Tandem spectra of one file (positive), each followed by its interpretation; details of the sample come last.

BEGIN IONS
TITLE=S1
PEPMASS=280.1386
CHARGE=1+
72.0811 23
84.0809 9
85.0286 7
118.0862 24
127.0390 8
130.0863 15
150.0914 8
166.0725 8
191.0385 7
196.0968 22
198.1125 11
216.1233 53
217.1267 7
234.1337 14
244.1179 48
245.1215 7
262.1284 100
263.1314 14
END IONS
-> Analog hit: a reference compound | CC(C)(C)C(N)C(=O)OCC(=O)C(O)C(O)C(O)CO | [M+H]+ | delta -14.0157 | -CH2. Likely C11H21NO7, observed as [M+H]+. The link is tentative. RT = 20 s.
Peak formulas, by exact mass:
  72.0811 C4H10N+
  84.0809 C5H10N+
  85.0286 C4H5O2+
  118.0862 C5H12NO2+
  130.0863 C6H12NO2+
  150.0914 C9H12NO+
  196.0968 C10H14NO3+ (loss of CH8O4)
  198.1125 C10H16NO3+ (loss of CH6O4)
  216.1233 C10H18NO4+ (loss of CH2O2 + H2O)
  234.1337 C10H20NO5+ (loss of CH2O2)
  244.1179 C11H18NO5+ (loss of 2 H2O)
  262.1284 C11H20NO6+ (loss of H2O)

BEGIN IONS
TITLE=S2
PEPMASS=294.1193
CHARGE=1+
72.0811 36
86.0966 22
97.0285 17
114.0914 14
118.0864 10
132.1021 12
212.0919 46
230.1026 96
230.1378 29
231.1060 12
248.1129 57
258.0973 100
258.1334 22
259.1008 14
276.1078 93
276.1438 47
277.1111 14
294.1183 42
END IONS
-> Ion C11H20NO8+, likely [M+H]+ of C11H19NO8; structure open. Estimated probability 0.96. RT = 21 s.
Chance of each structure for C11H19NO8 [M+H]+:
  0.13 CC(C)C(NC(=O)C1OC(O)C(O)C(O)C1O)C(=O)O (in silico)
  0.87 something else
Peak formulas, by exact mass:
  72.0811 C4H10N+
  86.0966 C5H12N+
  97.0285 C5H5O2+
  114.0914 C6H12NO+
  118.0864 C5H12NO2+
  132.1021 C6H14NO2+
  212.0919 C10H14NO4+ (loss of CH6O4)
  230.1026 C10H16NO5+ (loss of CH2O2 + H2O)
  248.1129 C10H18NO6+ (loss of CH2O2)
  258.0973 C11H16NO6+ (loss of 2 H2O)
  276.1078 C11H18NO7+ (loss of H2O)
  294.1183 C11H20NO8+ precursor

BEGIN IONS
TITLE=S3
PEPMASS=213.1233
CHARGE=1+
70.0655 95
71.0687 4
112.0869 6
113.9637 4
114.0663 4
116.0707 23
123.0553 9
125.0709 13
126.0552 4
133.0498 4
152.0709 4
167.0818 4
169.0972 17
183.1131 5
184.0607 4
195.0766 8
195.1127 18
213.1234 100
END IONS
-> Ion formula C10H17N2O3+; adduct and structure open. Likely class: Carboxylic acids and derivatives. Estimated probability 0.99. RT = 22 s.
Peak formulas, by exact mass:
  70.0655 C4H8N+
  116.0707 C5H10NO2+ (loss of C5H7NO)
  123.0553 C6H7N2O+ (loss of C4H10O2)
  125.0709 C6H9N2O+ (loss of C4H8O2)
  126.0552 C6H8NO2+ (loss of C4H9NO)
  152.0709 C8H10NO2+ (loss of C2H7NO)
  167.0818 C8H11N2O2+ (loss of C2H6O)
  169.0972 C8H13N2O2+ (loss of C2H4O)
  183.1131 C9H15N2O2+ (loss of CH2O)
  195.1127 C10H15N2O2+ (loss of H2O)
  213.1234 C10H17N2O3+ precursor

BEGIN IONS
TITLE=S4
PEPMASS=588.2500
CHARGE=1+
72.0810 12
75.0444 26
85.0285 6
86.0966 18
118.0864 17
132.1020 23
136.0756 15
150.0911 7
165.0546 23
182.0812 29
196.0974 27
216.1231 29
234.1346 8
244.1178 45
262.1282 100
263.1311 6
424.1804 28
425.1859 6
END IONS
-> Ion C23H42NO16+, likely [M+H]+ of C23H41NO16; structure open. Estimated probability 0.91. RT = 23 s.
Peak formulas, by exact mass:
  72.0810 C4H10N+
  75.0444 C3H7O2+
  85.0285 C4H5O2+
  86.0966 C5H12N+
  118.0864 C5H12NO2+
  132.1020 C6H14NO2+
  136.0756 C8H10NO+
  150.0911 C9H12NO+
  165.0546 C9H9O3+
  182.0812 C9H12NO3+
  196.0974 C10H14NO3+
  216.1231 C10H18NO4+
  234.1346 C10H20NO5+
  244.1178 C11H18NO5+
  262.1282 C11H20NO6+
  424.1804 C17H30NO11+

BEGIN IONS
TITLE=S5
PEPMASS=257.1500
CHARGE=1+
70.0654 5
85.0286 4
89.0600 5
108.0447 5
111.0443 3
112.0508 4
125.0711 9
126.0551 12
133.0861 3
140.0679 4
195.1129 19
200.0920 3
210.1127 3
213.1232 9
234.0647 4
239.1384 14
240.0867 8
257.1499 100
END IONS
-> Tentative composition C12H21N2O4+. Estimated probability 0.57. RT = 25 s.
Chance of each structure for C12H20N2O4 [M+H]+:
  0.09 Pulcherriminic acid, CC(C)Cc1c(O)[n+]([O-])c(CC(C)C)c(=O)n1O
  0.03 CC(C)CC(NC(=O)C1CCNC(=O)C1)C(=O)O
  0.88 something else
Peak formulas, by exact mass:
  70.0654 C4H8N+
  85.0286 C4H5O2+
  89.0600 C4H9O2+
  108.0447 C6H6NO+
  111.0443 C6H7O2+
  125.0711 C6H9N2O+
  126.0551 C6H8NO2+
  133.0861 C6H13O3+
  195.1129 C10H15N2O2+ (loss of C2H6O2)
  200.0920 C9H14NO4+ (loss of C3H7N)
  210.1127 C11H16NO3+ (loss of CH5NO)
  213.1232 C10H17N2O3+ (loss of C2H4O)
  239.1384 C12H19N2O3+ (loss of H2O)
  257.1499 C12H21N2O4+ precursor

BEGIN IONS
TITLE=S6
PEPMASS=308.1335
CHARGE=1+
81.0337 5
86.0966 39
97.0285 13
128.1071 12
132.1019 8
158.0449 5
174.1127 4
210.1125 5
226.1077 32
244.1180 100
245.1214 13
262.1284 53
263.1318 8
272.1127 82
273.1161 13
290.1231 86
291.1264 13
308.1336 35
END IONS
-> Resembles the [M+H]+ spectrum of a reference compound (CC(C)CC(NC(C=O)C(O)C(O)C(O)CO)C(=O)O, m/z 294.1547); the precursor differs by +O -H2. Formula C12H21NO8, [M+H]+. The scaffold is a hypothesis. RT = 26 s.
Peak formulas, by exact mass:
  86.0966 C5H12N+
  97.0285 C5H5O2+
  128.1071 C7H14NO+
  132.1019 C6H14NO2+
  158.0449 C6H8NO4+
  174.1127 C8H16NO3+
  210.1125 C11H16NO3+ (loss of CH6O5)
  226.1077 C11H16NO4+ (loss of CH6O4)
  244.1180 C11H18NO5+ (loss of CH2O2 + H2O)
  262.1284 C11H20NO6+ (loss of CH2O2)
  272.1127 C12H18NO6+ (loss of 2 H2O)
  290.1231 C12H20NO7+ (loss of H2O)
  308.1336 C12H22NO8+ precursor

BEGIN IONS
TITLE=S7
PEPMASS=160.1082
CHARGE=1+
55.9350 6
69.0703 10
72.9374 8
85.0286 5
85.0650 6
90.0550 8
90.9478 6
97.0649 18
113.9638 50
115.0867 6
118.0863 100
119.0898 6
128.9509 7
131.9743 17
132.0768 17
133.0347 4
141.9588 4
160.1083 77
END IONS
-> Ion C6H14N3O2+, likely [M+H]+ of C6H13N3O2; structure open. Estimated probability 0.94. RT = 26 s.
Chance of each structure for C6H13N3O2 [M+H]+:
  0.42 ethyl 2-[carbamimidoyl(methyl)amino]acetate, CCOC(=O)CN(C)C(=N)N
  0.58 something else
Peak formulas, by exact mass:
  69.0703 C5H9+ (loss of CH5N3O2)
  85.0286 C4H5O2+ (loss of C2H9N3)
  85.0650 C5H9O+ (loss of CH5N3O)
  90.0550 C3H8NO2+ (loss of C3H6N2)
  115.0867 C5H11N2O+ (loss of CH3NO)
  118.0863 C5H12NO2+ (loss of CH2N2)
  132.0768 C4H10N3O2+ (loss of C2H4)
  160.1083 C6H14N3O2+ precursor

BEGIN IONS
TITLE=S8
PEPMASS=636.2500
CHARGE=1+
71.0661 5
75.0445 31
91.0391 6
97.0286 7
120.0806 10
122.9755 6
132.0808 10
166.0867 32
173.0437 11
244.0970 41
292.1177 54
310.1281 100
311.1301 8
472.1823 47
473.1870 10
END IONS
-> Ion C27H42NO16+, likely [M+H]+ of C27H41NO16; structure open. Estimated probability 0.96. RT = 33 s.
Peak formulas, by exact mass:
  75.0445 C3H7O2+
  91.0391 C3H7O3+
  97.0286 C5H5O2+
  120.0806 C8H10N+
  132.0808 C9H10N+
  166.0867 C9H12NO2+
  173.0437 C7H9O5+
  244.0970 C14H14NO3+
  292.1177 C15H18NO5+
  310.1281 C15H20NO6+
  472.1823 C21H30NO11+

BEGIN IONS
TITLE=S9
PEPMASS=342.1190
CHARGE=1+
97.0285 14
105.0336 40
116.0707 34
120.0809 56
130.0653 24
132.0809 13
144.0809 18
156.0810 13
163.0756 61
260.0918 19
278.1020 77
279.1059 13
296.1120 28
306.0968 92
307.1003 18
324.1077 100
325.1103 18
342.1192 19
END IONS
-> Ion C15H20NO8+, likely [M+H]+ of C15H19NO8; structure open. Likely class: Carboxylic acids and derivatives. Estimated probability 0.98. RT = 35 s.
Chance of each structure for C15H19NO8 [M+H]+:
  0.15 O=C(O)C(Cc1ccccc1)NC(=O)C1OC(O)C(O)C(O)C1O (in silico)
  0.05 O=C(O)C(Cc1ccccc1)NCC(=O)C(O)C(O)C(O)C(=O)O
  0.80 something else
Peak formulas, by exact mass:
  97.0285 C5H5O2+
  105.0336 C7H5O+
  116.0707 C5H10NO2+
  120.0809 C8H10N+
  130.0653 C9H8N+
  132.0809 C9H10N+
  144.0809 C10H10N+
  156.0810 C11H10N+
  163.0756 C10H11O2+
  260.0918 C14H14NO4+ (loss of CH6O4)
  278.1020 C14H16NO5+ (loss of CH2O2 + H2O)
  296.1120 C14H18NO6+ (loss of CH2O2)
  306.0968 C15H16NO6+ (loss of 2 H2O)
  324.1077 C15H18NO7+ (loss of H2O)
  342.1192 C15H20NO8+ precursor

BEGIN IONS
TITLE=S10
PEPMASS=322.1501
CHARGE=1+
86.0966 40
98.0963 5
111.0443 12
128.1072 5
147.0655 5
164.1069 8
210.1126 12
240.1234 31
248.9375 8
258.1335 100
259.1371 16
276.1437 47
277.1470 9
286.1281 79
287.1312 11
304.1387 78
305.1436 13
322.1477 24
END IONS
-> Ion C13H24NO8+, likely [M+H]+ of C13H23NO8; structure open. Likely class: Carboxylic acids and derivatives. Estimated probability 0.97. RT = 36 s.
Peak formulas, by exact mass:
  86.0966 C5H12N+
  98.0963 C6H12N+
  111.0443 C6H7O2+
  128.1072 C7H14NO+
  147.0655 C6H11O4+
  164.1069 C10H14NO+
  210.1126 C11H16NO3+
  240.1234 C12H18NO4+ (loss of CH6O4)
  258.1335 C12H20NO5+ (loss of CH2O2 + H2O)
  276.1437 C12H22NO6+ (loss of CH2O2)
  286.1281 C13H20NO6+ (loss of 2 H2O)
  304.1387 C13H22NO7+ (loss of H2O)
  322.1477 C13H24NO8+ precursor

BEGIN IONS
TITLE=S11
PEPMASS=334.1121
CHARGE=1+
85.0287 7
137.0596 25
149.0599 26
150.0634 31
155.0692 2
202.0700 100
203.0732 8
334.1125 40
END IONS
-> Ion C12H17N5NaO5+, likely [M+Na]+ of C12H17N5O5; structure open. Estimated probability 0.92. RT = 42 s.
Chance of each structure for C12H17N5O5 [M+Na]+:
  0.30 N2,N2-Dimethylguanosine, CN(C)c1nc2c(ncn2C2OC(CO)C(O)C2O)c(=O)[nH]1
  0.04 CCNc1nc2c(ncn2C2OC(CO)C(O)C2O)c(=O)[nH]1
  0.66 something else
Peak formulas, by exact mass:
  85.0287 C4H5O2+
  137.0596 C8H9O2+
  149.0599 C9H9O2+
  202.0700 C7H9N5NaO+
  334.1125 C12H17N5NaO5+ precursor

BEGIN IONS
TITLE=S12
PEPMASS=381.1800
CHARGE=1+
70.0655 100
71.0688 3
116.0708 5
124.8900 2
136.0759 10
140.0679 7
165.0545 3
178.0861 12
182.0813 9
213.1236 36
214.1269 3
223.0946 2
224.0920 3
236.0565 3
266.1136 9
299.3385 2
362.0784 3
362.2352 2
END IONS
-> Ion C17H25N4O6+, likely [M+H]+ of C17H24N4O6; structure open. Estimated probability 0.95. RT = 78 s.
Chance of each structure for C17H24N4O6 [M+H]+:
  0.20 O=C1CCC(C(=O)NCC(=O)N2CCCC2C(=O)N2CCCC2C(=O)O)N1 (in silico)
  0.80 something else
Peak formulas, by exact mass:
  70.0655 C4H8N+
  116.0708 C5H10NO2+
  136.0759 C8H10NO+
  178.0861 C10H12NO2+
  182.0813 C9H12NO3+
  213.1236 C10H17N2O3+
  266.1136 C12H16N3O4+

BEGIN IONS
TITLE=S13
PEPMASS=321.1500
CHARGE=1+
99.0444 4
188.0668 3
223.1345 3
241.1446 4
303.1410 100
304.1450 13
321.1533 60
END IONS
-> No annotation. RT = 91 s

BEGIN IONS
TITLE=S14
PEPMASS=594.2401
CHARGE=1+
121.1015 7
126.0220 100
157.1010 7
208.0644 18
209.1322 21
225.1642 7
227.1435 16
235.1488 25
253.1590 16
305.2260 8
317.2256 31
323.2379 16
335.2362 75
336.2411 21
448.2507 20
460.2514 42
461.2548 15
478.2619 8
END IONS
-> Ion formula C26H44NO10S2+; adduct and structure open. Estimated probability 0.99. RT = 97 s.
Chance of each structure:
  0.07 CC(CCC(=O)NCCS(=O)(=O)O)C1CCC2C3C(O)C=C4CC(OS(=O)(=O)O)CCC4(C)C3CC(O)C12C as [M+H]+
  0.03 CC(CCC(=O)NCCS(=O)(=O)O)C1CCC2C3C(OS(=O)(=O)O)CC4CC(O)CCC4(CO)C3CC(O)C12C as [M+H-H2O]+ (in silico)
  0.90 something else
Peak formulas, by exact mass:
  121.1015 C9H13+
  126.0220 C2H8NO3S+
  157.1010 C12H13+
  208.0644 C7H14NO4S+
  209.1322 C16H17+
  225.1642 C17H21+
  227.1435 C16H19O+
  235.1488 C18H19+
  253.1590 C18H21O+
  305.2260 C23H29+
  317.2256 C24H29+
  335.2362 C24H31O+
  460.2514 C22H38NO9+

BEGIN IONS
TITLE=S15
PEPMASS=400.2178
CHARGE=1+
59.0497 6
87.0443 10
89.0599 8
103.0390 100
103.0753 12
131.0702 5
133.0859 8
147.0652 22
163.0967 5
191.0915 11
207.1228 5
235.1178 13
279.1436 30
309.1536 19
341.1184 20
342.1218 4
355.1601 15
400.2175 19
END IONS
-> Ion C16H34NO10+, likely [M+NH4]+ of C16H30O10; structure open. Likely class: Carboxylic acids and derivatives. Estimated probability 0.91. RT = 106 s.
Chance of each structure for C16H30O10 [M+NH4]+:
  0.14 COC(=O)CCOCCOCCOCCOCCOCCOCC(=O)O
  0.11 CCOC(=O)COCCOCCOCCOCCOCCOCC(=O)O (in silico)
  0.75 something else
Peak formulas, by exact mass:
  59.0497 C3H7O+
  87.0443 C4H7O2+
  89.0599 C4H9O2+
  103.0390 C4H7O3+
  103.0753 C5H11O2+
  131.0702 C6H11O3+
  133.0859 C6H13O3+
  147.0652 C6H11O4+
  163.0967 C7H15O4+
  191.0915 C8H15O5+
  207.1228 C9H19O5+
  235.1178 C10H19O6+
  279.1436 C12H23O7+
  309.1536 C13H25O8+ (loss of C3H9NO2)
  355.1601 C14H27O10+ (loss of C2H7N)
  400.2175 C16H34NO10+ precursor

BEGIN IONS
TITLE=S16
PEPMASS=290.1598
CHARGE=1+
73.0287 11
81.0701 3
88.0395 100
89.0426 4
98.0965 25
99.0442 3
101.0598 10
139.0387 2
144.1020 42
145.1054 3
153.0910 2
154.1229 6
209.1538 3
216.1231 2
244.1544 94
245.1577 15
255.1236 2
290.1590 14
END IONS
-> Ion C13H24NO6+, likely [M+H]+ of C13H23NO6; structure open. Estimated probability 0.94. RT = 113 s.
Peak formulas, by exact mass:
  73.0287 C3H5O2+
  88.0395 C3H6NO2+
  98.0965 C6H12N+
  101.0598 C5H9O2+
  144.1020 C7H14NO2+
  154.1229 C9H16NO+
  244.1544 C12H22NO4+ (loss of CH2O2)
  290.1590 C13H24NO6+ precursor

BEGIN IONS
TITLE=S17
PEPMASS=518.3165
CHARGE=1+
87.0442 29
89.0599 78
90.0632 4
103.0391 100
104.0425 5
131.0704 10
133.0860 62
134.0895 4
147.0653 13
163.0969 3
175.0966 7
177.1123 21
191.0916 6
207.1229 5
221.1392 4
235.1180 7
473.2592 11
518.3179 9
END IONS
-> Ion C22H48NO12+, likely [M+NH4]+ of C22H44O12; structure open. Estimated probability 0.93. RT = 119 s.
Chance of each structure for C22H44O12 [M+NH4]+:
  0.20 CCOC(=O)COCCOCCOCCOCCOCCOCCOCCOCCOCCO (in silico)
  0.03 COC(=O)CCOCCOCCOCCOCCOCCOCCOCCOCCOCCO
  0.77 something else
Peak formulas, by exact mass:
  87.0442 C4H7O2+
  89.0599 C4H9O2+
  103.0391 C4H7O3+
  131.0704 C6H11O3+
  133.0860 C6H13O3+
  147.0653 C6H11O4+
  175.0966 C8H15O4+
  177.1123 C8H17O4+
  191.0916 C8H15O5+
  207.1229 C9H19O5+
  235.1180 C10H19O6+
  473.2592 C20H41O12+ (loss of C2H7N)
  518.3179 C22H48NO12+ precursor

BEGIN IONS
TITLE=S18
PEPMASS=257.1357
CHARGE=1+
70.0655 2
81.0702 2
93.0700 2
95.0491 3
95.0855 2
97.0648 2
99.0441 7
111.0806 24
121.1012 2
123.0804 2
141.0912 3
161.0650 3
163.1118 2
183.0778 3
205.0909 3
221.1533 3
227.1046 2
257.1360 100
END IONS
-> Ion C11H22NaO5+, likely [M+Na]+ of C11H22O5; structure open. Another ion of the same compound would help confirm this. Estimated probability 0.91. RT = 120 s.
Peak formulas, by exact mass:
  81.0702 C6H9+
  93.0700 C7H9+
  95.0491 C6H7O+
  95.0855 C7H11+
  97.0648 C6H9O+
  99.0441 C5H7O2+
  111.0806 C7H11O+
  121.1012 C9H13+
  123.0804 C8H11O+
  141.0912 C8H13O2+
  163.1118 C11H15O+ (loss of H7NaO4)
  257.1360 C11H22NaO5+ precursor

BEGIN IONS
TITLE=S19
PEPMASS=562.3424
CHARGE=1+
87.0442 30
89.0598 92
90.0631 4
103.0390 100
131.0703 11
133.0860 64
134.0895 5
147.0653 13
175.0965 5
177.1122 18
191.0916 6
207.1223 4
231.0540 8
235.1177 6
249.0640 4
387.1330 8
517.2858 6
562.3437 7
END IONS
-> Ion C24H52NO13+, likely [M+NH4]+ of C24H48O13; structure open. Estimated probability 0.99. RT = 123 s.
Chance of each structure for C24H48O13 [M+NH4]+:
  0.19 CCOC(=O)COCCOCCOCCOCCOCCOCCOCCOCCOCCOCCO (in silico)
  0.03 COC(=O)CCOCCOCCOCCOCCOCCOCCOCCOCCOCCOCCO
  0.78 something else
Peak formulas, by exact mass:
  87.0442 C4H7O2+
  89.0598 C4H9O2+
  103.0390 C4H7O3+
  131.0703 C6H11O3+
  133.0860 C6H13O3+
  147.0653 C6H11O4+
  175.0965 C8H15O4+
  177.1122 C8H17O4+
  191.0916 C8H15O5+
  235.1177 C10H19O6+
  517.2858 C22H45O13+ (loss of C2H7N)
  562.3437 C24H52NO13+ precursor

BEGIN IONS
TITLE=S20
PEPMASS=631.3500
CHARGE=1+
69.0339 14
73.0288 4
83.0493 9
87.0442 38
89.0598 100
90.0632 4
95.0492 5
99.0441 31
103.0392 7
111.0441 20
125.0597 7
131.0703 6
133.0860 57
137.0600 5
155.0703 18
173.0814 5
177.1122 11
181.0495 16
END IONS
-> Ion formula C28H55O15+; adduct and structure open. Estimated probability 0.93. RT = 127 s.
Peak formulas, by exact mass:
  69.0339 C4H5O+
  73.0288 C3H5O2+
  83.0493 C5H7O+
  87.0442 C4H7O2+
  89.0598 C4H9O2+
  95.0492 C6H7O+
  99.0441 C5H7O2+
  103.0392 C4H7O3+
  111.0441 C6H7O2+
  125.0597 C7H9O2+
  131.0703 C6H11O3+
  133.0860 C6H13O3+
  137.0600 C8H9O2+
  155.0703 C8H11O3+
  173.0814 C8H13O4+
  177.1122 C8H17O4+
  181.0495 C9H9O4+

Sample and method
Organism: Homo sapiens
MS platform: Q Exactive
Study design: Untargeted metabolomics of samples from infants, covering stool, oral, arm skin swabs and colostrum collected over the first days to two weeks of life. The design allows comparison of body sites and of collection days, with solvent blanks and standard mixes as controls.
This injection: method: C18 reverse phase, positive ESI, Q Exactive; time: day 5; extract: ethanol-water (9:1); material: feces
Keywords: SEED, untargeted metabolomics, fecal
